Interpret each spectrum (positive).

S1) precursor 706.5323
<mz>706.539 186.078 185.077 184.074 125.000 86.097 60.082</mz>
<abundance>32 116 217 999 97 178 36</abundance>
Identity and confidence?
Fragments: 125.000 C2H6O4P+, 86.097 C5H12N+, 60.082 C3H10N+. PC 30:0, C38H76NO8P, [M+H]+ (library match). Sum composition; the individual chains are not resolved. Class: phosphatidylcholine. RT = 735 s

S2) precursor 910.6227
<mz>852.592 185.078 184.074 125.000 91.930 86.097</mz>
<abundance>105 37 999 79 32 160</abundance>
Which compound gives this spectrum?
No annotation. RT = 735 s

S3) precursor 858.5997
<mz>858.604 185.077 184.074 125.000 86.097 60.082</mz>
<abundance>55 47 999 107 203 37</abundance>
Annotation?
Fragment formulas: 125.000 C2H6O4P+, 86.097 C5H12N+. Level 3: PC 42:8 | C50H84NO8P | [M+H]+. Sum composition; the individual chains are not resolved. RT = 736 s

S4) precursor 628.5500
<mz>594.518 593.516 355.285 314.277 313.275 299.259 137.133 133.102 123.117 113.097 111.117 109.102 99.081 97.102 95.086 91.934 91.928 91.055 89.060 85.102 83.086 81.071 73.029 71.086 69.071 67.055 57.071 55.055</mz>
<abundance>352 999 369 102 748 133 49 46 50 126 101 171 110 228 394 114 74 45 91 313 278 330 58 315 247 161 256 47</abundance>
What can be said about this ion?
Composition C37H74NO6+; not identified further. RT = 737 s

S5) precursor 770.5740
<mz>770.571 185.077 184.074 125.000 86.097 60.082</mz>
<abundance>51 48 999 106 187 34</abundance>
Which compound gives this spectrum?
Composition C43H81NO8P+; not identified further. Class: Glycerophospholipids. RT = 739 s

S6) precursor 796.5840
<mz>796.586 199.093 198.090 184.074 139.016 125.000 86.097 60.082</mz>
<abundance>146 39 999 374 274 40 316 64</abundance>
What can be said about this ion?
C45H83NO8P+; most likely C45H82NO8P as [M+H]+. No structure assigned. Class: Glycerophospholipids. RT = 739 s.
Ranked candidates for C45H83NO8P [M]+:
  CCCCCC=CCC=CCC=CCC=CCCCC(=O)OC(COC(=O)CCCCCCCCCCCCCCC)COP(=O)(OC)OCC[N+](C)(C)C (in silico) (0.06)
  CCCCCC=CCC=CCCCCCCCC(=O)OCC(COP(=O)(OC)OCC[N+](C)(C)C)OC(=O)CCCCCCCC=CCC=CCCCCC (in silico) (0.06)
  something else (0.88)

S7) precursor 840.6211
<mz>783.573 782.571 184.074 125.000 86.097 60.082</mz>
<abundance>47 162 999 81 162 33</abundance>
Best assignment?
Unassigned. RT = 740 s

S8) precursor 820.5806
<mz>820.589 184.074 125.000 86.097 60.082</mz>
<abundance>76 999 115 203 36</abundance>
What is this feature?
C47H83NO8P+; most likely C47H82NO8P as [M+H]+. No structure assigned. Class: Glycerophospholipids. RT = 740 s

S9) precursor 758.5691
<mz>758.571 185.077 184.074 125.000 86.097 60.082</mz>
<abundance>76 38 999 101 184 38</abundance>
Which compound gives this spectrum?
Peaks explained: 125.000 C2H6O4P+, 86.097 C5H12N+. phosphatidylcholine; PC 34:2; C42H80NO8P; [M+H]+. Only the total of carbons and double bonds is known. RT = 741 s

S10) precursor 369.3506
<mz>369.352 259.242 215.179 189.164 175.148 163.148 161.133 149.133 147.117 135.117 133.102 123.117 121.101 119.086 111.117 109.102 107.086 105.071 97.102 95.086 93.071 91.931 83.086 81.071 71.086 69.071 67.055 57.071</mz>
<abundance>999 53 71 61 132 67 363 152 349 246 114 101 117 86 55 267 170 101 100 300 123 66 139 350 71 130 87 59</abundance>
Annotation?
Fragment formulas: 161.133 C12H17+, 147.117 C11H15+, 81.071 C6H9+. Composition C27H45+; not identified further. Class: Steroids and steroid derivatives. RT = 742 s

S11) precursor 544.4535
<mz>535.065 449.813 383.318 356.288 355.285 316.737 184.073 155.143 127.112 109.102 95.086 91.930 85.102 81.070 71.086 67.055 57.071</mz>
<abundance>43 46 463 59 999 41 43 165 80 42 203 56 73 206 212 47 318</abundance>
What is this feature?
Fragments: 383.318 C23H43O4+, 355.285 C21H39O4+. C31H62NO6+; most likely C31H58O6 as [M+NH4]+. No structure assigned. Class: Glycerolipids. RT = 743 s

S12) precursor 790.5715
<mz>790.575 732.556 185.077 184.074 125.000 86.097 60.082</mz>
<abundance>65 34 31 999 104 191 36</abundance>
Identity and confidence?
ether phosphatidylcholine; PC O-38:7; C46H80NO7P; [M+H]+. RT = 744 s

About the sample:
Organism or sample type: Homo sapiens
Instrument: Q-Exactive
Preparation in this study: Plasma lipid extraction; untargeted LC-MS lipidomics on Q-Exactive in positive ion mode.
Material: plasma
Clinical group: normal control
Method: positive mode LC-MS, Q-Exactive
Dataset: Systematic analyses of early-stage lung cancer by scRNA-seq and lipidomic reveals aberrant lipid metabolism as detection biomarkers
